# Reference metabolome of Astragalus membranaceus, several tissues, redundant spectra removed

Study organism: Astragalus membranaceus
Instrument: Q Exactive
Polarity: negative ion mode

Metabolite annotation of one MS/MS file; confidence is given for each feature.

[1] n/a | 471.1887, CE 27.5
| 58.030 | 1 |
| 59.014 | 6 | <C2H3O2->
| 70.030 | 4 | <C3H4NO->
| 74.025 | 33 | <C2H4NO2->
| 96.009 | 4 | <C4H2NO2->
| 100.004 | 4 | <C3H2NO3->
| 109.066 | 4 | <C7H9O->
| 113.035 | 9 | <C4H5N2O2->
| 114.019 | 8 | <C4H4NO3->
| 116.050 | 13 | <C8H6N->
| 122.098 | 7 | <C8H12N->
| 131.046 | 15 | <C4H7N2O3->
| 135.045 | 2 |
| 142.066 | 2 |
| 152.071 | 3 | <C8H10NO2->
| 159.092 | 5 | <C10H11N2->
| 166.087 | 15 | <C9H12NO2->
| 203.083 | 57 | <C11H11N2O2->
| 210.077 | 7 | <C10H12NO4->
| 227.104 | 11 | <C10H15N2O4->
| 269.165 | 2 |
| 339.135 | 2 |
| 356.162 | 23 | <C19H22N3O4->
| 435.226 | 6 |
| 453.178 | 9 | <C23H25N4O6->
| 454.162 | 11 | <C23H24N3O7->
| 471.189 | 100 | <C23H27N4O7- (precursor)>
ID: C23H27N4O7-; most likely C23H28N4O7 as [M-H]-. No structure assigned.

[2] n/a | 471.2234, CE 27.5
| 59.014 | 100 | <C2H3O2->
| 71.014 | 4 |
| 207.139 | 6 | <C13H19O2->
ID: Formula only (level 4): C23H36O10, [M-H]-.

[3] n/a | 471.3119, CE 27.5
| 69.034 | 9 | <C4H5O->
| 107.050 | 2 |
| 109.066 | 96 | <C7H9O->
| 315.270 | 4 | <C22H35O->
| 353.286 | 2 |
| 355.301 | 84 | <C25H39O->
| 357.279 | 2 |
| 383.332 | 34 | <C27H43O->
| 395.333 | 3 |
| 409.311 | 29 | <C28H41O2->
| 425.343 | 3 |
| 427.322 | 66 | <C28H43O3->
| 441.337 | 17 |
| 471.310 | 100 | <C29H43O5- (precursor)>
ID: C29H43O5-; most likely C29H44O5 as [M-H]-. No structure assigned.

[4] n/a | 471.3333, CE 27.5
| 97.066 | 7 | <C6H9O->
| 123.081 | 2 |
| 125.097 | 100 | <C8H13O->
| 169.088 | 4 | <C9H13O3->
| 187.098 | 37 | <C9H15O4->
| 227.202 | 84 | <C14H27O2->
| 243.124 | 13 | <C12H19O5->
| 261.135 | 11 | <C12H21O6->
| 471.334 | 64 | <C26H47O7- (precursor)>
ID: Ion formula C26H47O7-; adduct and structure open. Likely class: Glycerolipids.

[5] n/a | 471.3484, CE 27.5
| 207.068 | 1 |
| 293.213 | 1 | <C18H29O3->
| 407.334 | 2 | <C29H43O->
| 425.342 | 5 | <C29H45O2->
| 430.813 | 1 |
| 453.341 | 1 |
| 455.101 | 1 |
| 471.349 | 100 | <C30H47O4- (precursor)>
ID: Ion formula C30H47O4-; adduct and structure open. Likely class: Prenol lipids.

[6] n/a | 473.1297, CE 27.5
| 59.014 | 5 | <C2H3O2->
| 71.014 | 3 |
| 75.009 | 15 | <C2H3O3->
| 85.029 | 5 | <C4H5O2->
| 89.024 | 3 |
| 99.009 | 3 |
| 113.024 | 4 | <C5H5O3->
| 119.050 | 52 | <C8H7O->
| 129.019 | 2 |
| 136.077 | 5 |
| 145.029 | 4 |
| 147.030 | 11 | <C5H7O5->
| 151.040 | 8 | <C8H7O3->
| 163.040 | 100 | <C9H7O3->
| 165.040 | 8 | <C5H9O6->
| 179.083 | 7 |
| 249.062 | 2 |
| 267.072 | 3 |
| 293.066 | 2 |
| 311.079 | 2 |
| 437.146 | 5 |
| 473.132 | 92 | <C20H25O13- (precursor)>
ID: C20H25O13-; most likely C20H26O13 as [M-H]-. No structure assigned.

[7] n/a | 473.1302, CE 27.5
| 137.061 | 11 | <C8H9O2->
| 139.040 | 15 | <C7H7O3->
| 181.051 | 100 | <C9H9O4->
| 205.051 | 15 | <C11H9O4->
| 207.066 | 9 | <C11H11O4->
| 223.061 | 7 | <C11H11O5->
| 225.077 | 10 | <C11H13O5->
| 385.114 | 13 | <C17H21O10->
| 429.140 | 34 | <C19H25O11->
ID: C20H25O13-; most likely C20H26O13 as [M-H]-. No structure assigned. Likely class: Organooxygen compounds.

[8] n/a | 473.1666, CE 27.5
| 57.035 | 100 | <C3H5O->
| 59.014 | 56 | <C2H3O2->
| 71.014 | 37 | <C3H3O2->
| 73.029 | 8 | <C3H5O2->
| 80.014 | 2 |
| 83.014 | 4 | <C4H3O2->
| 85.029 | 12 | <C4H5O2->
| 87.009 | 93 | <C3H3O3->
| 89.024 | 25 | <C3H5O3->
| 95.014 | 2 |
| 99.045 | 94 | <C5H7O2->
| 101.024 | 40 | <C4H5O3->
| 113.024 | 45 | <C5H5O3->
| 119.035 | 10 | <C4H7O4->
| 125.024 | 55 | <C6H5O3->
| 134.038 | 4 |
| 143.035 | 3 |
| 149.061 | 26 | <C9H9O2->
| 161.045 | 3 |
| 311.114 | 58 | <C15H19O7->
| 329.124 | 24 | <C15H21O8->
| 371.134 | 26 | <C17H23O9->
| 390.428 | 2 |
| 411.164 | 3 |
| 473.165 | 35 | <C21H29O12- (precursor)>
ID: C21H29O12-; most likely C21H30O12 as [M-H]-. No structure assigned.

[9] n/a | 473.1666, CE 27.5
| 59.014 | 4 | <C2H3O2->
| 71.014 | 4 | <C3H3O2->
| 73.029 | 3 |
| 89.024 | 2 |
| 93.035 | 6 | <C6H5O->
| 99.009 | 7 | <C4H3O3->
| 101.025 | 5 | <C4H5O3->
| 113.024 | 3 |
| 137.024 | 17 | <C7H5O3->
| 146.037 | 32 | <C9H6O2-•>
| 151.040 | 5 | <C8H7O3->
| 161.061 | 21 | <C10H9O2->
| 164.048 | 29 | <C9H8O3-•>
| 165.056 | 2 |
| 179.071 | 100 | <C10H11O3->
| 257.082 | 4 | <C15H13O4->
| 473.170 | 60 | <C21H29O12- (precursor)>
ID: C21H29O12-; most likely C21H30O12 as [M-H]-. No structure assigned. Likely class: Organooxygen compounds.

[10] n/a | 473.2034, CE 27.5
| 57.034 | 8 | <C3H5O->
| 59.014 | 100 | <C2H3O2->
| 71.014 | 23 | <C3H3O2->
| 73.029 | 67 | <C3H5O2->
| 83.014 | 9 | <C4H3O2->
| 85.029 | 2 |
| 89.024 | 13 | <C3H5O3->
| 99.009 | 2 |
| 99.045 | 6 | <C5H7O2->
| 101.024 | 46 | <C4H5O3->
| 113.024 | 16 | <C5H5O3->
| 119.035 | 7 | <C4H7O4->
| 125.025 | 2 |
| 131.036 | 3 |
| 134.037 | 4 |
| 149.046 | 10 | <C5H9O5->
| 160.017 | 3 |
| 161.046 | 17 | <C6H9O5->
| 175.040 | 14 | <C10H7O3->
| 193.051 | 4 |
| 221.067 | 13 | <C8H13O7->
| 429.217 | 2 |
ID: Ion formula C22H33O11-; adduct and structure open.

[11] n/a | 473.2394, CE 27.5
| 59.014 | 100 | <C2H3O2->
| 71.014 | 9 | <C3H3O2->
| 85.029 | 2 |
| 101.024 | 6 | <C4H5O3->
| 113.024 | 2 |
| 161.046 | 2 |
| 413.254 | 7 |
ID: Best ion formula, uncertain: C23H37O10-.

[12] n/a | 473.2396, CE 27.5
| 57.035 | 64 | <C3H5O->
| 59.014 | 100 | <C2H3O2->
| 71.014 | 10 | <C3H3O2->
| 85.029 | 2 |
| 89.024 | 8 | <C3H5O3->
| 99.045 | 60 | <C5H7O2->
| 101.024 | 21 | <C4H5O3->
| 113.024 | 7 | <C5H5O3->
| 119.035 | 2 |
| 125.024 | 27 | <C6H5O3->
| 143.035 | 2 |
| 161.045 | 5 | <C6H9O5->
| 329.197 | 7 | <C17H29O6->
| 371.208 | 7 | <C19H31O7->
| 413.199 | 4 |
| 413.255 | 11 |
ID: Ion formula C23H37O10-; adduct and structure open.
